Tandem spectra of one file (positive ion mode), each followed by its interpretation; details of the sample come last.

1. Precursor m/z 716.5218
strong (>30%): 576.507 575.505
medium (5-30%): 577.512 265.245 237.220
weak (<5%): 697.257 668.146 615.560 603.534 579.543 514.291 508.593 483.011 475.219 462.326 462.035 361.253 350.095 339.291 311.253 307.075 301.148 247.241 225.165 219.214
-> Fragments are those of a phosphatidylethanolamine. Mass fits PE 34:2, C39H74NO8P, as [M+H]+. Observed at 376 s.
Peak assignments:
  575.505 C37H67O4+

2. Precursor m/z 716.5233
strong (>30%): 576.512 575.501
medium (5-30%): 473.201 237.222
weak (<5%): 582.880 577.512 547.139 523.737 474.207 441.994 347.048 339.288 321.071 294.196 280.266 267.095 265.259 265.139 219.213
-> Level 3: PE 34:2 | C39H74NO8P | [M+H]+. Sum composition; the individual chains are not resolved. Observed at 377 s.
Peak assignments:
  237.222 C16H29O+
  575.501 C37H67O4+
  576.512 C33H71NO4P+

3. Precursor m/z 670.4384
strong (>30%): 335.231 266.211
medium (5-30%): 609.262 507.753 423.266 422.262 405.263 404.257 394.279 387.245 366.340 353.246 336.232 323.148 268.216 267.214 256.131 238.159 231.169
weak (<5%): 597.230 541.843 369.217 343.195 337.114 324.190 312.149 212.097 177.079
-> Ion C33H60N5O9+, likely [M+H]+ of C33H59N5O9; structure open. Observed at 380 s.
Ranked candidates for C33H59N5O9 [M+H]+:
  Stephensiolide I, CCCCCCCCCCCC(=O)NC1C(=O)NC(CO)C(=O)NC(CO)C(=O)NC(C(C)C)C(=O)NC(C(C)CC)C(=O)OC1C (26%)
  something else (74%)
Peak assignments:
  238.159 C17H20N+
  266.211 C16H28NO2+
  312.149 C21H18N3+
  323.148 C17H23O6+
  324.190 C16H26N3O4+
  336.232 C23H30NO+
  337.114 C14H17N4O6+
  343.195 C14H31O9+
  387.245 C14H35N4O8+
  394.279 C19H40NO7+
  404.257 C24H36O5+•

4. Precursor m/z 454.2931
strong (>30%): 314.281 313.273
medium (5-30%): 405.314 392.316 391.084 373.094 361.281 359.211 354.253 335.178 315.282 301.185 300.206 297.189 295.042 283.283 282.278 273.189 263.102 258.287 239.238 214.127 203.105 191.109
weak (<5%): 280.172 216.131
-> LPE 16:0, C21H44NO7P, [M+H]+; lysophosphatidylethanolamine by its class-specific fragments. Observed at 388 s.
Peak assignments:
  239.238 C16H31O+
  282.278 C18H36NO+
  313.273 C19H37O3+

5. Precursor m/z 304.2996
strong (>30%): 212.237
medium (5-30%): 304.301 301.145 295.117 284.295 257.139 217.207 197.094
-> Composition C21H38N+; not identified further. Observed at 391 s.
Peak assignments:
  212.237 C14H30N+
  304.301 C21H38N+ (precursor)

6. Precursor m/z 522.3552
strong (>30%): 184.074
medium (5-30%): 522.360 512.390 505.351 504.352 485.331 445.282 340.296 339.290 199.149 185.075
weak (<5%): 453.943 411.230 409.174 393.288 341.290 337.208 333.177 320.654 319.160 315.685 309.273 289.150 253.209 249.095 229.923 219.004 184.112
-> Composition C26H53NO7P+; not identified further. Likely class: Glycerophospholipids. Observed at 402 s.
Peak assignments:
  184.074 C5H15NO4P+
  199.149 C15H19+
  219.004 C7H8O6P+
  339.290 C21H39O3+
  522.360 C26H53NO7P+ (precursor)

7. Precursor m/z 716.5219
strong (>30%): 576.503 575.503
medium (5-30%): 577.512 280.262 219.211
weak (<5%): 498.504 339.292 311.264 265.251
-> PE 34:2, C39H74NO8P, [M+H]+; phosphatidylethanolamine by its class-specific fragments. Only the total of carbons and double bonds is known. Observed at 405 s.
Peak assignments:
  219.211 C16H27+
  280.262 C18H34NO+
  575.503 C37H67O4+

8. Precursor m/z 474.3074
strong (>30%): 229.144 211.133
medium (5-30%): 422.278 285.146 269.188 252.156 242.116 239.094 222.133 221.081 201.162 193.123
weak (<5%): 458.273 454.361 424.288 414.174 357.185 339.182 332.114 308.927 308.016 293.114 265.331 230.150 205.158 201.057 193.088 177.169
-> Composition C24H44NO8+; not identified further. Observed at 409 s.
Peak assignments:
  205.158 C14H21O+
  211.133 C12H19O3+
  221.081 C12H13O4+
  222.133 C9H20NO5+
  229.144 C12H21O4+
  458.273 C23H40NO8+

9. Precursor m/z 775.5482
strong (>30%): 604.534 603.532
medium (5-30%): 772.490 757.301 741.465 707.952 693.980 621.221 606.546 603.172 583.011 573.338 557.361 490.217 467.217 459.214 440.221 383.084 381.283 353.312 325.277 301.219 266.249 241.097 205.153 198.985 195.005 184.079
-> Tentative composition C42H80O10P+. Observed at 413 s.
Peak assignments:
  195.005 C5H8O6P+
  381.283 C19H41O7+
  557.361 C30H54O7P+
  603.532 C39H71O4+

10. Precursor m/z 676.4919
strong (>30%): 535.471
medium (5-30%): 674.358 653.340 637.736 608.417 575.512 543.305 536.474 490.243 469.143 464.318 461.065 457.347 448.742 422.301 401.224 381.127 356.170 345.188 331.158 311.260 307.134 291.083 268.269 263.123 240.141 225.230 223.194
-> phosphatidylethanolamine; PE 31:1; C36H70NO8P; [M+H]+. Observed at 415 s.
Peak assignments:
  311.260 C22H33N+•
  422.301 C21H45NO5P+
  535.471 C34H63O4+
  608.417 C35H61O6P+•

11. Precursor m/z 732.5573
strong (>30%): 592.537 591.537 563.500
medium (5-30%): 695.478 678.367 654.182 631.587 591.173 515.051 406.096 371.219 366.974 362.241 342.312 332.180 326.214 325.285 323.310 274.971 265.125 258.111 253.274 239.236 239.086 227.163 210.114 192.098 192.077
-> [M+H]+ of PE 35:1, C40H78NO8P (rule-based lipid annotation). Observed at 415 s.
Peak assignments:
  192.077 C11H12O3+•
  227.163 C13H23O3+
  239.236 C16H31O+
  258.111 C8H21NO6P+
  371.219 C16H36O7P+

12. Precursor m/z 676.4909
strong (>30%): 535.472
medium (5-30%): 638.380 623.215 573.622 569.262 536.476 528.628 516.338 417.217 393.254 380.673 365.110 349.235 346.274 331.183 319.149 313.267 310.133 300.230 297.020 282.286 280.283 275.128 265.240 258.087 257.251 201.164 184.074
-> Composition C36H71NO8P+; not identified further. Observed at 416 s.
Peak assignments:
  184.074 C5H15NO4P+
  201.164 C15H21+
  275.128 C16H19O4+
  310.133 C16H23O4P+•
  346.274 C22H36NO2+
  535.472 C34H63O4+

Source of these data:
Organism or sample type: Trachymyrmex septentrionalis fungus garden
MS platform: maXis
Method: C18 reversed phase, ESI, maXis Q-TOF
Material: fungus garden
Extract: dichloromethane/methanol
Data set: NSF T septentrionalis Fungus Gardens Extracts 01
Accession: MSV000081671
